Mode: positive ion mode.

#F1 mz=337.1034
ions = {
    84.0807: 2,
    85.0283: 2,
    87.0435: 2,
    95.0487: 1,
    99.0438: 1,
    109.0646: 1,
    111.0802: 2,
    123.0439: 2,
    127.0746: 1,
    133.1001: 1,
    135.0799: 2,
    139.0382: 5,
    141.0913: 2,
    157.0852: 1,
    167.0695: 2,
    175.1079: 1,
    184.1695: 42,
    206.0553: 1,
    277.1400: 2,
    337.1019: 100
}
No annotation. Observed at 80 s.

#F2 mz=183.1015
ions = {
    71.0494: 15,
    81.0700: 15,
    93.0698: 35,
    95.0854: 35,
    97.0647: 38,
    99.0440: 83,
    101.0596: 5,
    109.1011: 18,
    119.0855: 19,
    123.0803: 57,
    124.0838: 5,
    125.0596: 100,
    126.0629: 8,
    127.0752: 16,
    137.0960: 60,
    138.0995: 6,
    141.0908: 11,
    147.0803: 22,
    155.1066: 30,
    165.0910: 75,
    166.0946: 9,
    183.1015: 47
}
The ion is C10H15O3+. Observed at 81 s.
Peak formulas, by exact mass: 71.0494 C4H7O+; 81.0700 C6H9+; 93.0698 C7H9+ (C3H6O3 lost); 95.0854 C7H11+ (C3H4O3 lost); 97.0647 C6H9O+ (C4H6O2 lost); 99.0440 C5H7O2+ (C5H8O lost); 101.0596 C5H9O2+ (C5H6O lost); 109.1011 C8H13+ (C2H2O3 lost); 119.0855 C9H11+ (CH2O2 + H2O lost); 125.0596 C7H9O2+ (C3H6O lost); 127.0752 C7H11O2+ (C3H4O lost); 137.0960 C9H13O+ (CH2O2 lost); 141.0908 C8H13O2+ (C2H2O lost); 147.0803 C10H11O+ (2 H2O lost); 155.1066 C9H15O2+ (CO lost); 165.0910 C10H13O2+ (H2O lost); 183.1015 C10H15O3+ precursor

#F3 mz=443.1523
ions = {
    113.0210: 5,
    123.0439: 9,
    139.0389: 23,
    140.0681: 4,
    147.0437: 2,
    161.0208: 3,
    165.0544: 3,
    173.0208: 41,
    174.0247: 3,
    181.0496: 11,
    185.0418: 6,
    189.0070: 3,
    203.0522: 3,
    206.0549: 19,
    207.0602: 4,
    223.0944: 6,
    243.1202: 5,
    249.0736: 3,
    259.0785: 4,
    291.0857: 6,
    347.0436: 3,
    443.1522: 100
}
Likely formula C18H28O11 ([M+Na]+, ion C18H28NaO11+). Observed at 82 s.
Peak formulas, by exact mass: 113.0210 C3H6NaO3+; 123.0439 C7H7O2+; 139.0389 C7H7O3+; 147.0437 C9H7O2+; 161.0208 C7H6NaO3+; 165.0544 C9H9O3+; 173.0208 C8H6NaO3+; 181.0496 C9H9O4+; 185.0418 C6H10NaO5+; 203.0522 C6H12NaO6+; 206.0549 C9H11NaO4+•; 223.0944 C10H16NaO4+; 243.1202 C10H20NaO5+; 249.0736 C11H14NaO5+; 259.0785 C9H16NaO7+; 443.1522 C18H28NaO11+ precursor

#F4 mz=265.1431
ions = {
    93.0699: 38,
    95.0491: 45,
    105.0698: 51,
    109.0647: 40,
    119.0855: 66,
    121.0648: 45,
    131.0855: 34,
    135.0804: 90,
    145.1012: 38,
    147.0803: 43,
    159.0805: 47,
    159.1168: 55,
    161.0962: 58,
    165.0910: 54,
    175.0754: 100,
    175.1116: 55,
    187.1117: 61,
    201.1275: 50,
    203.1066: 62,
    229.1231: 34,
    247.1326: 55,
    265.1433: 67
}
The ion is C15H21O4+. Observed at 82 s.
Peak formulas, by exact mass: 93.0699 C7H9+; 95.0491 C6H7O+; 105.0698 C8H9+; 109.0647 C7H9O+; 119.0855 C9H11+; 121.0648 C8H9O+; 131.0855 C10H11+; 145.1012 C11H13+; 147.0803 C10H11O+; 159.0805 C11H11O+; 159.1168 C12H15+; 161.0962 C11H13O+; 165.0910 C10H13O2+; 175.0754 C11H11O2+ (C4H10O2 lost); 175.1116 C12H15O+ (C3H6O3 lost); 187.1117 C13H15O+ (C2H6O3 lost); 201.1275 C14H17O+ (CH2O2 + H2O lost); 203.1066 C13H15O2+ (C2H6O2 lost); 229.1231 C15H17O2+ (2 H2O lost); 247.1326 C15H19O3+ (H2O lost); 265.1433 C15H21O4+ precursor

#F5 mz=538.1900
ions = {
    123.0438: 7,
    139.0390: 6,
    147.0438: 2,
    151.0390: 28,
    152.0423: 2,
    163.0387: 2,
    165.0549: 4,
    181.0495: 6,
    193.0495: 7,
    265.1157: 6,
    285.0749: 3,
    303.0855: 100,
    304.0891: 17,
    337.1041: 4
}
No confident match or formula. Observed at 83 s.

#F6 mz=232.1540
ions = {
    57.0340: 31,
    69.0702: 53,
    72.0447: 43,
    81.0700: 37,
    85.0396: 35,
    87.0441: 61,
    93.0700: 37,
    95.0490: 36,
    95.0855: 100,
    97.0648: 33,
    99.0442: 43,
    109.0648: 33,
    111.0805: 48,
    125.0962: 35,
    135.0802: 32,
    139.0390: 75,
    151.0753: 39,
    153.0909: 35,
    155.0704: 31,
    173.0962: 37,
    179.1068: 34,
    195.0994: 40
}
The ion is C11H22NO4+. Observed at 83 s.
Peak formulas, by exact mass: 57.0340 C3H5O+; 69.0702 C5H9+; 81.0700 C6H9+; 87.0441 C4H7O2+; 93.0700 C7H9+; 95.0490 C6H7O+; 95.0855 C7H11+; 97.0648 C6H9O+; 99.0442 C5H7O2+; 109.0648 C7H9O+; 111.0805 C7H11O+; 151.0753 C9H11O2+ (C2H11NO2 lost); 153.0909 C9H13O2+ (C2H9NO2 lost); 155.0704 C8H11O3+ (C3H11NO lost); 179.1068 C11H15O2+ (2 H2O + NH3 lost)

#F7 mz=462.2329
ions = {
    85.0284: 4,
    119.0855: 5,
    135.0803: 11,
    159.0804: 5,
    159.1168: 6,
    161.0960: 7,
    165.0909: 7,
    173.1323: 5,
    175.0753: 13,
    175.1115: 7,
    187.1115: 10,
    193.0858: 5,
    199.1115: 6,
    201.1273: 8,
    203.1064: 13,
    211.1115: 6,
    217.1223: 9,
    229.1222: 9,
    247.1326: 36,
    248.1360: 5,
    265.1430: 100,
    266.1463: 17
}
Likely formula C21H32O10 ([M+NH4]+, ion C21H36NO10+). Likely class: Prenol lipids. Observed at 83 s.
Peak formulas, by exact mass: 85.0284 C4H5O2+; 119.0855 C9H11+; 159.0804 C11H11O+; 159.1168 C12H15+; 161.0960 C11H13O+; 165.0909 C10H13O2+; 173.1323 C13H17+; 175.0753 C11H11O2+; 175.1115 C12H15O+; 187.1115 C13H15O+; 193.0858 C11H13O3+; 199.1115 C14H15O+; 201.1273 C14H17O+; 203.1064 C13H15O2+; 211.1115 C15H15O+; 217.1223 C14H17O2+; 229.1222 C15H17O2+; 247.1326 C15H19O3+; 265.1430 C15H21O4+
Chance of each structure for C21H32O10 [M+NH4]+: dihydrophaseic acid 4-O-glucoside, CC(C=CC1(O)C2(C)COC1(C)CC(OC1OC(CO)C(O)C(O)C1O)C2)=CC(=O)O: 0.28; CC1C2(OC3OC(CO)C(O)C(O)C3O)CC34CC(=O)OC3(CC(O)C4C)C1(C)CO2: 0.05; none of these: 0.67

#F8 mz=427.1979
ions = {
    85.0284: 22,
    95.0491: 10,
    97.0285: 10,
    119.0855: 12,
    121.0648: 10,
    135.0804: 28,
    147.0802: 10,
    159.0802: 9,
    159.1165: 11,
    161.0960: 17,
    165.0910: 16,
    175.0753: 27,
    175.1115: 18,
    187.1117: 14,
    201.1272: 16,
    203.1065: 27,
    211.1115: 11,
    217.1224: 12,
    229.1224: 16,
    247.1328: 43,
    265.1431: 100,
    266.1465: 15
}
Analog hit: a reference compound | CC(C=CC1(O)C2(C)COC1(C)CC(OC1OC(CO)C(O)C(O)C1O)C2)=CC(=O)O | [M+H]+ | delta -18.0106 | -H2O. Ion formula C21H31O9+. The formula is firmer than the structure. Observed at 84 s.
Peak formulas, by exact mass: 85.0284 C4H5O2+; 95.0491 C6H7O+; 119.0855 C9H11+; 121.0648 C8H9O+; 147.0802 C10H11O+; 159.0802 C11H11O+; 159.1165 C12H15+; 161.0960 C11H13O+; 175.0753 C11H11O2+; 187.1117 C13H15O+; 201.1272 C14H17O+; 211.1115 C15H15O+; 217.1224 C14H17O2+; 229.1224 C15H17O2+; 247.1328 C15H19O3+; 265.1431 C15H21O4+

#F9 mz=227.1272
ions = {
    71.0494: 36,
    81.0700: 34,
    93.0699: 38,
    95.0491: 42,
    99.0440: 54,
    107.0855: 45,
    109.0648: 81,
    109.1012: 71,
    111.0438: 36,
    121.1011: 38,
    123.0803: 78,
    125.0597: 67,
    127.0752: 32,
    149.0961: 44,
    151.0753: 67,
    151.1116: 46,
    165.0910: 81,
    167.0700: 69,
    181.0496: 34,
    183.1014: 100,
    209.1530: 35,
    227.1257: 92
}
No annotation. Observed at 84 s.

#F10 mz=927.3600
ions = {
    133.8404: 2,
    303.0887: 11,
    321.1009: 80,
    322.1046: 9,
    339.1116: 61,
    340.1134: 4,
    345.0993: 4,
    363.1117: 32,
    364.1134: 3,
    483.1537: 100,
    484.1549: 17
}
Not annotated. Observed at 85 s.

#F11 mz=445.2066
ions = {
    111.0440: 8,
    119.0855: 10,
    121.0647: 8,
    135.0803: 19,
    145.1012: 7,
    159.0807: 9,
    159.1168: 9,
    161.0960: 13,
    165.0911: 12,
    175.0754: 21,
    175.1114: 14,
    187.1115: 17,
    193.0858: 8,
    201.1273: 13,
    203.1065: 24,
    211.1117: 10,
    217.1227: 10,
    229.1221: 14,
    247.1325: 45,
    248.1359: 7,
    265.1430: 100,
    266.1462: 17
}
Level 3: C21H32O10 | [M+H]+ | CC(C=CC1(O)C2(C)COC1(C)CC(OC1OC(CO)C(O)C(O)C1O)C2)=CC(=O)O or isomer. Belongs to Lipids and lipid-like molecules / Prenol lipids. Observed at 85 s.
Peak formulas, by exact mass: 111.0440 C6H7O2+; 119.0855 C9H11+; 121.0647 C8H9O+; 145.1012 C11H13+; 159.0807 C11H11O+; 159.1168 C12H15+; 161.0960 C11H13O+; 175.0754 C11H11O2+; 187.1115 C13H15O+; 193.0858 C11H13O3+; 201.1273 C14H17O+; 211.1117 C15H15O+; 217.1227 C14H17O2+; 229.1221 C15H17O2+; 247.1325 C15H19O3+; 265.1430 C15H21O4+

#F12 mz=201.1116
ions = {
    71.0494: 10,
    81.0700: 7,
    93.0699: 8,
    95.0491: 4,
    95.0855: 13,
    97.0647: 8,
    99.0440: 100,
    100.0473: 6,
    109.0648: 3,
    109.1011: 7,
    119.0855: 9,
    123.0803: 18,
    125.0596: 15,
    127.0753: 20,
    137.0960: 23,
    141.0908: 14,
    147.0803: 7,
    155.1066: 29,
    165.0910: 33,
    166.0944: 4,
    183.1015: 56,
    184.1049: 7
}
The ion is C10H17O4+. Observed at 86 s.
Peak formulas, by exact mass: 71.0494 C4H7O+; 81.0700 C6H9+; 93.0699 C7H9+; 95.0491 C6H7O+; 95.0855 C7H11+; 97.0647 C6H9O+; 99.0440 C5H7O2+; 109.1011 C8H13+ (C2H4O4 lost); 119.0855 C9H11+ (CH6O4 lost); 125.0596 C7H9O2+ (C3H8O2 lost); 127.0753 C7H11O2+ (C3H6O2 lost); 137.0960 C9H13O+ (CH2O2 + H2O lost); 141.0908 C8H13O2+ (C2H4O2 lost); 147.0803 C10H11O+ (3 H2O lost); 155.1066 C9H15O2+ (CH2O2 lost); 165.0910 C10H13O2+ (2 H2O lost); 183.1015 C10H15O3+ (H2O lost)

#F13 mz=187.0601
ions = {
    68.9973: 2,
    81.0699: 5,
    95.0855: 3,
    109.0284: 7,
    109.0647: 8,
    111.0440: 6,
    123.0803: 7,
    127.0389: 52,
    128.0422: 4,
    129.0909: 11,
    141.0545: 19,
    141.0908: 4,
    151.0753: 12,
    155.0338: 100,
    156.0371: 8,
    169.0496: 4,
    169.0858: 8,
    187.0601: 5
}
Likely formula C8H10O5 ([M+H]+, ion C8H11O5+). Observed at 86 s.
Peak formulas, by exact mass: 81.0699 C6H9+; 109.0284 C6H5O2+ (C2H6O3 lost); 109.0647 C7H9O+ (CH2O4 lost); 111.0440 C6H7O2+ (C2H4O3 lost); 127.0389 C6H7O3+ (C2H4O2 lost); 141.0545 C7H9O3+ (CH2O2 lost); 155.0338 C7H7O4+ (CH4O lost); 187.0601 C8H11O5+ precursor
Chance of each structure for C8H10O5 [M+H]+: 5,6-dimethoxybenzene-1,2,4-triol, COc1c(O)cc(O)c(O)c1OC: 0.08; 3,6-dimethoxybenzene-1,2,4-triol, COc1cc(O)c(OC)c(O)c1O (in silico): 0.07; 2,4-dimethoxybenzene-1,3,5-triol, COc1c(O)cc(O)c(OC)c1O: 0.04; 4R-Talactone B, COC(=O)CC1=C(O)C(=O)OC1C: 0.04; none of these: 0.77

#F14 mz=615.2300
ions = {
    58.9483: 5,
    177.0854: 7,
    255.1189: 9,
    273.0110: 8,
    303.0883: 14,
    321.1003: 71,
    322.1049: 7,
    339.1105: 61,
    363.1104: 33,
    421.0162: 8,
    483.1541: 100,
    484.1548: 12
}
Not annotated. Observed at 86 s.

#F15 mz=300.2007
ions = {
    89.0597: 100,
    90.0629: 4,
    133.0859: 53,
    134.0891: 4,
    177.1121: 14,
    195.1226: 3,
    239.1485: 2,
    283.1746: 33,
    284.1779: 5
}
C12H26O7, seen as [M+NH4]+; assigned to Hexaethylene glycol, OCCOCCOCCOCCOCCOCCO. Likely class: Organooxygen compounds. Observed at 87 s.
Peak formulas, by exact mass: 89.0597 C4H9O2+; 133.0859 C6H13O3+; 283.1746 C12H27O7+ (NH3 lost)
Chance of each structure for C12H26O7 [M+NH4]+: Hexaethylene glycol, OCCOCCOCCOCCOCCOCCO: 0.94; none of these: 0.06

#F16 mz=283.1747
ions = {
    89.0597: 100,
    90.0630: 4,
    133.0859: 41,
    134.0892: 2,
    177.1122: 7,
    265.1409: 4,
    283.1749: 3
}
[M+H]+, C12H26O7, OCCOCCOCCOCCOCCOCCO, Hexaethylene glycol [level 2]. Class: Organic oxygen compounds / Organooxygen compounds. Co-elutes with F15, which gives this ion as a fragment: possibly formed in the source. Observed at 87 s.
Peak formulas, by exact mass: 89.0597 C4H9O2+; 133.0859 C6H13O3+; 177.1122 C8H17O4+; 283.1749 C12H27O7+ precursor

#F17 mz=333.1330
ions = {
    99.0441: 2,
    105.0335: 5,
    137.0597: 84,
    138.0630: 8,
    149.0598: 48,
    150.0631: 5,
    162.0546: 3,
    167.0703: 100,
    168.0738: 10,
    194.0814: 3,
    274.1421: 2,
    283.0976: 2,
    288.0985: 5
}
The ion is C18H21O6+. Observed at 88 s.
Peak formulas, by exact mass: 105.0335 C7H5O+; 137.0597 C8H9O2+; 149.0598 C9H9O2+; 167.0703 C9H11O3+

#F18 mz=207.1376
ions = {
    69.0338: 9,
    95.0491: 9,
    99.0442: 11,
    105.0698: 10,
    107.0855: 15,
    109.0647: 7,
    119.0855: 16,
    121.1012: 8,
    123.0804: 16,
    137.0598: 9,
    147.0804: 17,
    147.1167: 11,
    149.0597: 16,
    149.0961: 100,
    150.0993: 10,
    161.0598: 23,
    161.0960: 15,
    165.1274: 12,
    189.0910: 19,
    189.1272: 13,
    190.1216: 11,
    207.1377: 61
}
The ion is C13H19O2+. Observed at 88 s.
Peak formulas, by exact mass: 69.0338 C4H5O+; 95.0491 C6H7O+; 99.0442 C5H7O2+; 105.0698 C8H9+; 107.0855 C8H11+; 109.0647 C7H9O+ (C6H10O lost); 119.0855 C9H11+ (C4H8O2 lost); 137.0598 C8H9O2+ (C5H10 lost); 147.0804 C10H11O+ (C3H8O lost); 147.1167 C11H15+ (C2H4O2 lost); 149.0597 C9H9O2+ (C4H10 lost); 149.0961 C10H13O+ (C3H6O lost); 161.0960 C11H13O+ (C2H6O lost); 165.1274 C11H17O+ (C2H2O lost); 189.1272 C13H17O+ (H2O lost); 207.1377 C13H19O2+ precursor

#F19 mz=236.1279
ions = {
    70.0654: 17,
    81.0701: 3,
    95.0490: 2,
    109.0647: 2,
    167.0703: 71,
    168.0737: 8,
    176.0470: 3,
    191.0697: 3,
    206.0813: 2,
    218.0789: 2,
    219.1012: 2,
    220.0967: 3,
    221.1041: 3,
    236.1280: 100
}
The ion is C13H18NO3+. Observed at 90 s.
Peak formulas, by exact mass: 70.0654 C4H8N+; 167.0703 C9H11O3+ (C4H7N lost); 220.0967 C12H14NO3+ (CH4 lost); 236.1280 C13H18NO3+ precursor

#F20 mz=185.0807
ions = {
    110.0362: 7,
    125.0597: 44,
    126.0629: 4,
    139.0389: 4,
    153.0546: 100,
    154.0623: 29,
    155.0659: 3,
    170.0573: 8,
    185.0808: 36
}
[M+H]+ of 3,4,5-Trimethoxyphenol (C9H12O4); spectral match. COc1cc(O)cc(OC)c1OC. Belongs to Benzenoids > Phenols. Observed at 91 s.
Peak formulas, by exact mass: 125.0597 C7H9O2+ (C2H4O2 lost); 139.0389 C7H7O3+ (C2H6O lost); 153.0546 C8H9O3+ (CH4O lost); 154.0623 C8H10O3+•; 185.0808 C9H13O4+ precursor

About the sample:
Species: Homo sapiens
Mass spectrometer: Q Exactive
Extract: ethanol-water (9:1)
Method: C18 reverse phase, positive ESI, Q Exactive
Material: oral cavity swab
Time: day 3
Repository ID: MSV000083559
